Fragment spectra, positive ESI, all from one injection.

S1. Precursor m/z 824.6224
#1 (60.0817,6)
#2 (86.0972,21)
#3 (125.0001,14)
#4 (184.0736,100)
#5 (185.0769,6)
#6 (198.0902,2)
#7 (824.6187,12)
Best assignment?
Likely formula C47H86NO8P ([M+H]+, ion C47H87NO8P+). Likely class: Glycerophospholipids. (p = 0.99). RT 524 s.
Peaks:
60.0817 C3H10N+
86.0972 C5H12N+
125.0001 C2H6O4P+
184.0736 C5H15NO4P+
824.6187 C47H87NO8P+ precursor

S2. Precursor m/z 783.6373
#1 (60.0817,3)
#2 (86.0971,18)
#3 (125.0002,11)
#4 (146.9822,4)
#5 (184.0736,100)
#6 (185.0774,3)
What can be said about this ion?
Likely formula C45H87N2O6P ([M+H]+, ion C45H88N2O6P+). Likely class: Sphingolipids. (p = 0.97). RT 526 s.
Peaks:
86.0971 C5H12N+
125.0002 C2H6O4P+
184.0736 C5H15NO4P+

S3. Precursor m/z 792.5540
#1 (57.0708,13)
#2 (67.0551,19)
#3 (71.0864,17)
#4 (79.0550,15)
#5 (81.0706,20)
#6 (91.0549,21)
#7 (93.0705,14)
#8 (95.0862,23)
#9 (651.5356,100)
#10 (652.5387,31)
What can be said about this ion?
Lipid: PE 40:6 (C45H78NO8P, [M+H]+). Only the total of carbons and double bonds is known. RT 526 s.
Peaks:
57.0708 C4H9+
67.0551 C5H7+
71.0864 C5H11+
79.0550 C6H7+
81.0706 C6H9+
91.0549 C7H7+
93.0705 C7H9+
95.0862 C7H11+

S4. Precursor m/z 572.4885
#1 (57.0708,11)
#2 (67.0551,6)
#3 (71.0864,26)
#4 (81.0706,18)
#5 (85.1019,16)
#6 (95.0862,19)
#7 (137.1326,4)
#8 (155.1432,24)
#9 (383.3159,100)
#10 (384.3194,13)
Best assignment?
Lipid: TG 30:0 (C33H62O6, [M+NH4]+). Sum composition; the individual chains are not resolved. RT 530 s.
Peaks:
57.0708 C4H9+
67.0551 C5H7+
71.0864 C5H11+
81.0706 C6H9+
85.1019 C6H13+
95.0862 C7H11+
137.1326 C10H17+
155.1432 C10H19O+
383.3159 C23H43O4+

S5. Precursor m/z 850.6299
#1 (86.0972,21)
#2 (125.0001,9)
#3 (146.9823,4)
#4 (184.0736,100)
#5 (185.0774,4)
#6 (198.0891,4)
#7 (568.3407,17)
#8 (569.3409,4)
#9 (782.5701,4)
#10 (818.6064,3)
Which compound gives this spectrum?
Likely formula C49H88NO8P ([M+H]+, ion C49H89NO8P+). (p = 0.91). RT 534 s.
Peaks:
86.0972 C5H12N+
125.0001 C2H6O4P+
184.0736 C5H15NO4P+
568.3407 C30H51NO7P+

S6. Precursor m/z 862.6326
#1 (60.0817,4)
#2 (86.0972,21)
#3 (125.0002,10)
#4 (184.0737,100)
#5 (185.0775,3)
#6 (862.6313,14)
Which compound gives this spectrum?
Lipid: PC 42:6 (C50H88NO8P, [M+H]+). Sum composition; the individual chains are not resolved. RT 534 s.
Peaks:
86.0972 C5H12N+
125.0002 C2H6O4P+
184.0737 C5H15NO4P+
862.6313 C50H89NO8P+ precursor

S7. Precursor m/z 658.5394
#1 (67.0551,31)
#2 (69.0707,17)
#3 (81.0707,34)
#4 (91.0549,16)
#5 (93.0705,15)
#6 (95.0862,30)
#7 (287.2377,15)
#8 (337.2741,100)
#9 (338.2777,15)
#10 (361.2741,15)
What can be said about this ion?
Level 3: DG 18:2_20:4 | C41H68O5 | [M+NH4]+. RT 537 s.
Peaks:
67.0551 C5H7+
69.0707 C5H9+
81.0707 C6H9+
91.0549 C7H7+
93.0705 C7H9+
95.0862 C7H11+
287.2377 C20H31O+
337.2741 C21H37O3+
361.2741 C23H37O3+

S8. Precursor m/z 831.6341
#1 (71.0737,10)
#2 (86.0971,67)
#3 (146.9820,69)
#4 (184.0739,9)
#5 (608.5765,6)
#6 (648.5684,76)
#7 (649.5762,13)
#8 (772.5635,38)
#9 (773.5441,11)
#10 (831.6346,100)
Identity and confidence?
Likely formula C47H89N2O6P ([M+Na]+, ion C47H89N2NaO6P+). (p = 0.98). RT 539 s.
Peaks:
86.0971 C5H12N+
146.9820 C2H5NaO4P+
772.5635 C44H80NNaO6P+ (C3H9N lost)
831.6346 C47H89N2NaO6P+ precursor

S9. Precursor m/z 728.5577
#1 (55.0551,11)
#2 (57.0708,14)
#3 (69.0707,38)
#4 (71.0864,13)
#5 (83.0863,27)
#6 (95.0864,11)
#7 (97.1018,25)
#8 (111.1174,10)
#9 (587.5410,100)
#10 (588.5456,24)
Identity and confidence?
The ion is C41H79NO7P+. Likely class: Glycerophospholipids. (p = 0.98). RT 541 s.
Peaks:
55.0551 C4H7+
57.0708 C4H9+
69.0707 C5H9+
71.0864 C5H11+
83.0863 C6H11+
95.0864 C7H11+
97.1018 C7H13+
111.1174 C8H15+
587.5410 C39H71O3+

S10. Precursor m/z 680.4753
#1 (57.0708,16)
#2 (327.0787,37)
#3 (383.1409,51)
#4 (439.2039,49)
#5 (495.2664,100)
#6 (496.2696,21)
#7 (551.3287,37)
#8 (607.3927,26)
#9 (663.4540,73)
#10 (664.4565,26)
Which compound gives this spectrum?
The ion is C42H67NO4P+. (p = 0.94). RT 543 s.
Peaks:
57.0708 C4H9+
327.0787 C18H16O4P+
383.1409 C22H24O4P+
439.2039 C26H32O4P+
495.2664 C30H40O4P+
551.3287 C34H48O4P+
607.3927 C38H56O4P+ (C4H11N lost)
663.4540 C42H64O4P+ (NH3 lost)

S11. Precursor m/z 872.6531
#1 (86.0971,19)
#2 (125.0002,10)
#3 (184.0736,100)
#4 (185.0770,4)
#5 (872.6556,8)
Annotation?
Lipid: PC O-44:8 (C52H90NO7P, [M+H]+). Only the total of carbons and double bonds is known. RT 547 s.
Peaks:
86.0971 C5H12N+
125.0002 C2H6O4P+
184.0736 C5H15NO4P+
872.6556 C52H91NO7P+ precursor

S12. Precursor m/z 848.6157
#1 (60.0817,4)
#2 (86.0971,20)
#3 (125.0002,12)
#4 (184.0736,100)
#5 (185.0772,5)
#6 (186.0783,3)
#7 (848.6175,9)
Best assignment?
The ion is C49H87NO8P+. Likely class: Glycerophospholipids. (p = 0.99). RT 551 s.
Peaks:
86.0971 C5H12N+
125.0002 C2H6O4P+
184.0736 C5H15NO4P+
848.6175 C49H87NO8P+ precursor

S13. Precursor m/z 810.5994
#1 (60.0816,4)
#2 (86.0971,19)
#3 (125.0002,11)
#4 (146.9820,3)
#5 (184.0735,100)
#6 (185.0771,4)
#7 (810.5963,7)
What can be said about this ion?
Likely formula C46H84NO8P ([M+H]+, ion C46H85NO8P+). Likely class: Glycerophospholipids. (p = 0.94). RT 561 s.
Peaks:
86.0971 C5H12N+
125.0002 C2H6O4P+
184.0735 C5H15NO4P+
810.5963 C46H85NO8P+ precursor

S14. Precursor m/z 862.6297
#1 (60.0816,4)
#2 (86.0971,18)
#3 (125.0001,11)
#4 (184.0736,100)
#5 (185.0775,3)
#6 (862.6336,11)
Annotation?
PC 42:6, C50H88NO8P, [M+H]+; phosphatidylcholine by its class-specific fragments. Only the total of carbons and double bonds is known. RT 565 s.
Peaks:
60.0816 C3H10N+
86.0971 C5H12N+
125.0001 C2H6O4P+
184.0736 C5H15NO4P+
862.6336 C50H89NO8P+ precursor

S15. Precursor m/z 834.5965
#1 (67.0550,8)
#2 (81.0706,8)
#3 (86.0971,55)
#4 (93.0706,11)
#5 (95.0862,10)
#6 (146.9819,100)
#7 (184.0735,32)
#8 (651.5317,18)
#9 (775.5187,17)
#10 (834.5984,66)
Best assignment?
The ion is C46H86NNaO8P+. Likely class: Glycerophospholipids. (p = 0.90). RT 573 s.
Peaks:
67.0550 C5H7+
81.0706 C6H9+
86.0971 C5H12N+
93.0706 C7H9+
95.0862 C7H11+
146.9819 C2H5NaO4P+
834.5984 C46H86NNaO8P+ precursor

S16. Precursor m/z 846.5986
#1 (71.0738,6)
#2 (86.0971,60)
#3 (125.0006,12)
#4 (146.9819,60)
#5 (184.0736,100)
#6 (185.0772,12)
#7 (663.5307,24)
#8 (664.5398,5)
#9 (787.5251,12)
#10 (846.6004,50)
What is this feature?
The ion is C47H86NNaO8P+. Likely class: Glycerophospholipids. (p = 0.92). RT 579 s.
Peaks:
86.0971 C5H12N+
146.9819 C2H5NaO4P+
664.5398 C38H76NNaO4P+
787.5251 C44H77NaO8P+ (C3H9N lost)
846.6004 C47H86NNaO8P+ precursor

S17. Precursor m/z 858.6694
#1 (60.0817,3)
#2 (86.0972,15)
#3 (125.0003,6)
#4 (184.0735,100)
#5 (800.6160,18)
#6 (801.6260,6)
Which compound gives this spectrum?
Unassigned. RT 596 s.

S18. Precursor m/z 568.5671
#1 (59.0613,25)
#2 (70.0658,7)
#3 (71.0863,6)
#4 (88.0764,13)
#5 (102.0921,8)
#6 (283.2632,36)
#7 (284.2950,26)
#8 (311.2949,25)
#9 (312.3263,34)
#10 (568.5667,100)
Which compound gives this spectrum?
The ion is C36H74NO3+. (p = 0.99). RT 597 s.
Peaks:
71.0863 C5H11+
283.2632 C18H35O2+
284.2950 C18H38NO+
311.2949 C20H39O2+
312.3263 C20H42NO+
568.5667 C36H74NO3+ precursor

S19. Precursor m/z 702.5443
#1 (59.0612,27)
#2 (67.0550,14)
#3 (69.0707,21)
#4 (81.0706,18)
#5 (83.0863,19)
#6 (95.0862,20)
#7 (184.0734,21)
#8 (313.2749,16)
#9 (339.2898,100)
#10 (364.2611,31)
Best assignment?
The ion is C39H77NO7P+. (p = 1.00). RT 601 s.
Peaks:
67.0550 C5H7+
69.0707 C5H9+
81.0706 C6H9+
83.0863 C6H11+
95.0862 C7H11+
184.0734 C5H15NO4P+
313.2749 C19H37O3+
339.2898 C21H39O3+
364.2611 C18H39NO4P+

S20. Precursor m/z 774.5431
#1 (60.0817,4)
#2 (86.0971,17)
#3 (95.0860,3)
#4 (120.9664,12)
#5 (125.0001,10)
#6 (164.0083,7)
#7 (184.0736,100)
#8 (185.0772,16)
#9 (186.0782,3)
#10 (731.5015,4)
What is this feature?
The ion is C43H78NNaO7P+. Likely class: Glycerophospholipids. This ion alone may not settle the call. (p = 0.90). RT 605 s.
Peaks:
86.0971 C5H12N+
164.0083 C2H8NNaO4P+
731.5015 C41H73NaO7P+ (C2H5N lost)

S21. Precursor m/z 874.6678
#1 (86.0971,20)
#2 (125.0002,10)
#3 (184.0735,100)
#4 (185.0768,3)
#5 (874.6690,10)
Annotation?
ether phosphatidylcholine; PC O-44:7; C52H92NO7P; [M+H]+. Only the total of carbons and double bonds is known. RT 618 s.
Peaks:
86.0971 C5H12N+
125.0002 C2H6O4P+
184.0735 C5H15NO4P+
874.6690 C52H93NO7P+ precursor

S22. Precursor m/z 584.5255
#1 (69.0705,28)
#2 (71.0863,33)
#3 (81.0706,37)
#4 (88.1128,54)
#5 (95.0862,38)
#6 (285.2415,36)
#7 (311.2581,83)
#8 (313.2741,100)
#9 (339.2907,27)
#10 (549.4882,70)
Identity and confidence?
The ion is C35H70NO5+. Likely class: Glycerolipids. (p = 1.00). RT 619 s.
Peaks:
69.0705 C5H9+
71.0863 C5H11+
81.0706 C6H9+
95.0862 C7H11+
311.2581 C19H35O3+
313.2741 C19H37O3+
339.2907 C21H39O3+
549.4882 C35H65O4+ (H2O + NH3 lost)

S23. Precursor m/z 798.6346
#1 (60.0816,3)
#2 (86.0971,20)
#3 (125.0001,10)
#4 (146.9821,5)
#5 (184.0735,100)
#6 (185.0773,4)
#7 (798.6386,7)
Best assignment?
[M+H]+ of PC O-38:3, C46H88NO7P. (p = 0.98). RT 619 s.
Peaks:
86.0971 C5H12N+
125.0001 C2H6O4P+
184.0735 C5H15NO4P+
798.6386 C46H89NO7P+ precursor

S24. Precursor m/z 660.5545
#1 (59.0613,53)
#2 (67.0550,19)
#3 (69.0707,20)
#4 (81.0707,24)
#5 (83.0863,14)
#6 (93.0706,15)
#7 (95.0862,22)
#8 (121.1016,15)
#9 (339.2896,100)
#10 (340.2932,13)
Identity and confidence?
Level 3: DG 18:1_20:4 | C41H70O5 | [M+NH4]+. Chain lengths come from the fragments; sn-positions and double-bond positions are open. RT 620 s.
Peaks:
67.0550 C5H7+
69.0707 C5H9+
81.0707 C6H9+
83.0863 C6H11+
93.0706 C7H9+
95.0862 C7H11+
121.1016 C9H13+
339.2896 C21H39O3+

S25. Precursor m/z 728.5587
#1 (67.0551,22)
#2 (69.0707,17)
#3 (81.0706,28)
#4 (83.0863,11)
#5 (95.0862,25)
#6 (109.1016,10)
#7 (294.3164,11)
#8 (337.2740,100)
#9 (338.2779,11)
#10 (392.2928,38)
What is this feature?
Likely formula C41H78NO7P ([M+H]+, ion C41H79NO7P+). Likely class: Glycerophospholipids. (p = 1.00). RT 622 s.
Peaks:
67.0551 C5H7+
69.0707 C5H9+
81.0706 C6H9+
83.0863 C6H11+
95.0862 C7H11+
109.1016 C8H13+
294.3164 C20H40N+
337.2740 C21H37O3+
392.2928 C20H43NO4P+

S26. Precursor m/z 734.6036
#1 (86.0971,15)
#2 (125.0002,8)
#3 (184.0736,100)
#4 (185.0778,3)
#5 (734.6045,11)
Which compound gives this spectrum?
Level 3: PC O-33:0 | C41H84NO7P | [M+H]+. RT 624 s.
Peaks:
86.0971 C5H12N+
125.0002 C2H6O4P+
184.0736 C5H15NO4P+
734.6045 C41H85NO7P+ precursor

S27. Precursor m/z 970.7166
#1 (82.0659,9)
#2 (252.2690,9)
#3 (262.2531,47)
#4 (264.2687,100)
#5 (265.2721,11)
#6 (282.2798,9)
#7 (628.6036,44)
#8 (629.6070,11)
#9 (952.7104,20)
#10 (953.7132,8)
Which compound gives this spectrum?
Likely formula C54H99NO13 ([M+H]+, ion C54H100NO13+). (p = 0.99). RT 626 s.
Peaks:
82.0659 C5H8N+
252.2690 C17H34N+
262.2531 C18H32N+
264.2687 C18H34N+
282.2798 C18H36NO+
628.6036 C42H78NO2+
952.7104 C54H98NO12+ (H2O lost)

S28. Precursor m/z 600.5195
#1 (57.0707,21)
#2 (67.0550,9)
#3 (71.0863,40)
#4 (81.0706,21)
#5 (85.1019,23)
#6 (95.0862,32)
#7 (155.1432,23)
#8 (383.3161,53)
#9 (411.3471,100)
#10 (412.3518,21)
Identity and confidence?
triacylglycerol; TG 32:0; C35H66O6; [M+NH4]+. Sum composition; the individual chains are not resolved. RT 627 s.
Peaks:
57.0707 C4H9+
67.0550 C5H7+
71.0863 C5H11+
81.0706 C6H9+
85.1019 C6H13+
95.0862 C7H11+
155.1432 C10H19O+
383.3161 C23H43O4+
411.3471 C25H47O4+

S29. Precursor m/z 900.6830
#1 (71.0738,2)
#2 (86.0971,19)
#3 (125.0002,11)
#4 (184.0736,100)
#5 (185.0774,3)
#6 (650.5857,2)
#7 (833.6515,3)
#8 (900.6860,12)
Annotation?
The ion is C54H95NO7P+. Likely class: Glycerophospholipids. (p = 0.93). RT 629 s.
Peaks:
86.0971 C5H12N+
125.0002 C2H6O4P+
184.0736 C5H15NO4P+
900.6860 C54H95NO7P+ precursor

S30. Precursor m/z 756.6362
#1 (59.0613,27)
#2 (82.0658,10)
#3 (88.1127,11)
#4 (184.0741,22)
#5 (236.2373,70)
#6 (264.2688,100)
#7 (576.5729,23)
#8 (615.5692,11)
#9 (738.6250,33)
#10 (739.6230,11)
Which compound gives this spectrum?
[M+H]+ of HexCer 38:1;O2, C44H85NO8 (rule-based lipid annotation). Only the total of carbons and double bonds is known. RT 638 s.
Peaks:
82.0658 C5H8N+
88.1127 C5H14N+
236.2373 C16H30N+
264.2688 C18H34N+
576.5729 C38H74NO2+
738.6250 C44H84NO7+ (H2O lost)

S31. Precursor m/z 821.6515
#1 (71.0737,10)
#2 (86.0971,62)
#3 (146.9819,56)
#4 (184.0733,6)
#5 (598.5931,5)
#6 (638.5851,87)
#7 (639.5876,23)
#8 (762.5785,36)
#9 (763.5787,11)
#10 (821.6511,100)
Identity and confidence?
Likely formula C46H91N2O6P ([M+Na]+, ion C46H91N2NaO6P+). Likely class: Sphingolipids. (p = 0.99). RT 639 s.
Peaks:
86.0971 C5H12N+
146.9819 C2H5NaO4P+
762.5785 C43H82NNaO6P+ (C3H9N lost)
763.5787 C42H81N2NaO6P+ (C4H10 lost)
821.6511 C46H91N2NaO6P+ precursor

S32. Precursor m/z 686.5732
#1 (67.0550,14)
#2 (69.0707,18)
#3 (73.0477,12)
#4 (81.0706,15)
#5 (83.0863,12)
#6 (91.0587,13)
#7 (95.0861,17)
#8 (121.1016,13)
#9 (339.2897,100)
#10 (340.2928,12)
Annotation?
Likely formula C43H72O5 ([M+NH4]+, ion C43H76NO5+). (p = 0.94). RT 640 s.
Peaks:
67.0550 C5H7+
69.0707 C5H9+
81.0706 C6H9+
83.0863 C6H11+
95.0861 C7H11+
121.1016 C9H13+
339.2897 C21H39O3+

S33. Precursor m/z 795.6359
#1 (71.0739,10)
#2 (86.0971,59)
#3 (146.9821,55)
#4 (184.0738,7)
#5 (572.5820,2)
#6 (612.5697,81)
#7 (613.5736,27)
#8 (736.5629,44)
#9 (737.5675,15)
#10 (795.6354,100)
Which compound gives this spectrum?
Likely formula C44H89N2O6P ([M+Na]+, ion C44H89N2NaO6P+). (p = 0.94). RT 640 s.
Peaks:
86.0971 C5H12N+
146.9821 C2H5NaO4P+
736.5629 C41H80NNaO6P+ (C3H9N lost)
795.6354 C44H89N2NaO6P+ precursor

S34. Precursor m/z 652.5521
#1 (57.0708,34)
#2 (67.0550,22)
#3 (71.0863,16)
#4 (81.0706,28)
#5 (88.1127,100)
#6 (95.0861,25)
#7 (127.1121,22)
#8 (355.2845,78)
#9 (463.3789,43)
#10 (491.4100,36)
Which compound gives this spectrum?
The ion is C39H74NO6+. Likely class: Glycerolipids. (p = 0.99). RT 640 s.
Peaks:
57.0708 C4H9+
67.0550 C5H7+
71.0863 C5H11+
81.0706 C6H9+
95.0861 C7H11+
127.1121 C8H15O+
355.2845 C21H39O4+
463.3789 C29H51O4+
491.4100 C31H55O4+

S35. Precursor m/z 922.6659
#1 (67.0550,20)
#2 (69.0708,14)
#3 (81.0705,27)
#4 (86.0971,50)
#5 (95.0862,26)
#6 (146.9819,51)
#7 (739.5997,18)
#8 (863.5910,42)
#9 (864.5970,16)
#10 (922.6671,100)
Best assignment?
The ion is C54H94NNaO7P+. This ion alone may not settle the call. (p = 0.91). RT 642 s.
Peaks:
67.0550 C5H7+
69.0708 C5H9+
81.0705 C6H9+
86.0971 C5H12N+
95.0862 C7H11+
146.9819 C2H5NaO4P+
863.5910 C51H85NaO7P+ (C3H9N lost)
922.6671 C54H94NNaO7P+ precursor

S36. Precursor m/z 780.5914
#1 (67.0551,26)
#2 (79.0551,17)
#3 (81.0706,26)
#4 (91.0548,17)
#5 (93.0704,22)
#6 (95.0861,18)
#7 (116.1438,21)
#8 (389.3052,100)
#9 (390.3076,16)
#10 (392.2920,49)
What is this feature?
The ion is C45H83NO7P+. (p = 1.00). RT 644 s.
Peaks:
67.0551 C5H7+
79.0551 C6H7+
81.0706 C6H9+
91.0548 C7H7+
93.0704 C7H9+
95.0861 C7H11+
116.1438 C7H18N+
389.3052 C25H41O3+
392.2920 C20H43NO4P+

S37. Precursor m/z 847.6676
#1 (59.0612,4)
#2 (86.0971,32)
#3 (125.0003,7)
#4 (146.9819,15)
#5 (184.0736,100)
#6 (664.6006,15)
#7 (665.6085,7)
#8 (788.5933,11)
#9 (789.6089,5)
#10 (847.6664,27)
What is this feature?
The ion is C48H93N2NaO6P+. Likely class: Sphingolipids. (p = 0.92). RT 644 s.
Peaks:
59.0612 C2H7N2+
86.0971 C5H12N+
788.5933 C45H84NNaO6P+ (C3H9N lost)
847.6664 C48H93N2NaO6P+ precursor

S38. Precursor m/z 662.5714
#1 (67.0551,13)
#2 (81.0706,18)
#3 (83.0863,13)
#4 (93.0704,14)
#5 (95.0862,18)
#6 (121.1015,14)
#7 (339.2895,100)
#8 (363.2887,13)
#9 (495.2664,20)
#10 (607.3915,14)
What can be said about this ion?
diacylglycerol; DG 18:1_20:3; C41H72O5; [M+NH4]+. RT 651 s.
Peaks:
67.0551 C5H7+
81.0706 C6H9+
83.0863 C6H11+
93.0704 C7H9+
95.0862 C7H11+
121.1015 C9H13+
339.2895 C21H39O3+

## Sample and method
Organism or sample type: Homo sapiens
Preparation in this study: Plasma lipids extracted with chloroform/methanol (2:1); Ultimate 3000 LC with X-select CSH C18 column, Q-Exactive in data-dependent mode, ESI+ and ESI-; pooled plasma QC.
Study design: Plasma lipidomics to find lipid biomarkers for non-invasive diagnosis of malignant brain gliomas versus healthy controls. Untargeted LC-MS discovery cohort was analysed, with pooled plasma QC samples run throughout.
Material: plasma
Extract: chloroform/methanol (2:1)
Dataset: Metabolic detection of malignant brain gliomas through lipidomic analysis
